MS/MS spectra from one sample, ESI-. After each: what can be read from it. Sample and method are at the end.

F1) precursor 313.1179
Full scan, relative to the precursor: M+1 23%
122.0592 / 40 <C7H8NO->, 134.0595 / 24, 196.8187 / 155, 227.1175 / 75 <C14H15N2O- (C3H2O3 lost)>, 239.0815 / 32 <C14H11N2O2- (C3H6O2 lost)>, 241.0968 / 119 <C14H13N2O2- (C3H4O2 lost)>, 251.1181 / 115 <C16H15N2O- (CH2O3 lost)>, 254.1047 / 747 <C15H14N2O2-•>, 269.1284 / 242 <C16H17N2O2- (CO2 lost)>, 274.8798 / 28, 276.8781 / 24, 283.0222 / 24, 283.1074 / 130 <C16H15N2O3- (CH2O lost)>, 292.8901 / 34, 294.8864 / 30, 298.0935 / 30, 304.2000 / 30, 313.1178 / 999 <C17H17N2O4- precursor>
Interpretation: Best formula C17H18N2O4 as [M-H]-; not identified further. Elutes at 32 s. Energy setting: 30.

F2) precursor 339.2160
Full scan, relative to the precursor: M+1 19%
106.8503 / 52, 127.0747 / 73 <C7H11O2->, 137.0956 / 89 <C9H13O->, 139.1114 / 346 <C9H15O->, 155.1063 / 292 <C9H15O2->, 201.1120 / 86 <C10H17O4->, 213.1489 / 68 <C12H21O3->, 223.1322 / 96 <C13H19O3->, 225.1488 / 267 <C13H21O3->, 235.1326 / 321 <C14H19O3->, 237.1475 / 222 <C14H21O3->, 256.9026 / 120, 259.2041 / 118 <C18H27O- (CH4O4 lost)>, 303.1942 / 390 <C19H27O3- (2 H2O lost)>, 305.2106 / 243, 321.2056 / 351 <C19H29O4- (H2O lost)>, 322.2130 / 212 <C19H30O4-•>, 339.2163 / 999 <C19H31O5- precursor>
Interpretation: Best ion formula, uncertain: C19H31O5-. Elutes at 42 s. Energy setting: 30.

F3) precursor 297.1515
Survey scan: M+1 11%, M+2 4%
183.0104 / 66 <C8H7O3S->, 198.0332 / 7 <C9H10O3S-•>, 297.1514 / 999 <C16H25O3S- precursor>
Interpretation: Ion C16H25O3S-, likely [M-H]- of C16H26O3S; structure open. Elutes at 36 s. Energy setting: 30.
Ranked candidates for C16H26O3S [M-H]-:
- 0.19 4-decan-3-ylbenzenesulfonic acid, CCCCCCCC(CC)c1ccc(S(=O)(=O)O)cc1
- 0.07 4-decan-2-ylbenzenesulfonic acid, CCCCCCCCC(C)c1ccc(S(=O)(=O)O)cc1
- 0.05 4-decylbenzenesulfonic acid, CCCCCCCCCCc1ccc(S(=O)(=O)O)cc1
- 0.04 4-decan-5-ylbenzenesulfonic acid, CCCCCC(CCCC)c1ccc(S(=O)(=O)O)cc1
- 0.04 C10-LAS, CCCCCCC(CCC)c1ccc(S(=O)(=O)O)cc1
- 0.61 something else

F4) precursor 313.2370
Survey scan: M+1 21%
99.0798 / 60 <C6H11O->, 127.0749 / 11 <C7H11O2->, 129.0904 / 186 <C7H13O2->, 183.1374 / 370 <C11H19O2->, 195.1374 / 42 <C12H19O2->, 274.8809 / 20, 276.8763 / 12, 277.2154 / 43 <C18H29O2- (2 H2O lost)>, 295.2262 / 111 <C18H31O3- (H2O lost)>, 313.2370 / 999 <C18H33O4- precursor>
Interpretation: Lipid FA 18:1;O2 (C18H34O4, [M-H]-), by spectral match. The places of the oxygens and of any double bond are not determined. Elutes at 34 s. Energy setting: 30.

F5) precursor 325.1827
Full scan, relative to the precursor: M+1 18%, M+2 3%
183.0103 / 42 <C8H7O3S->, 184.0181 / 9 <C8H8O3S-•>, 325.1825 / 999 <C18H29O3S- precursor>
Interpretation: Ion C18H29O3S-, likely [M-H]- of C18H30O3S; structure open. Class: Benzene and substituted derivatives. Elutes at 45 s. Energy setting: 30.
Ranked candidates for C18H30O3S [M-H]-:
- 0.17 4-dodecan-3-ylbenzenesulfonic acid, CCCCCCCCCC(CC)c1ccc(S(=O)(=O)O)cc1
- 0.12 4-dodecan-6-ylbenzenesulfonic acid, CCCCCCC(CCCCC)c1ccc(S(=O)(=O)O)cc1
- 0.06 4-dodecan-2-ylbenzenesulfonic acid, CCCCCCCCCCC(C)c1ccc(S(=O)(=O)O)cc1
- 0.05 Dodecylbenzenesulfonic acid, CCCCCCCCCCCCc1ccc(S(=O)(=O)O)cc1
- 0.60 something else

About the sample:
Sample origin: Homo sapiens
Mass spectrometer: Thermo Q Exactive Plus Orbitrap
This injection: method: CSH, negative mode; time: time point 11; material: jejunum lumen supernatant; factor: Time point 11
Study: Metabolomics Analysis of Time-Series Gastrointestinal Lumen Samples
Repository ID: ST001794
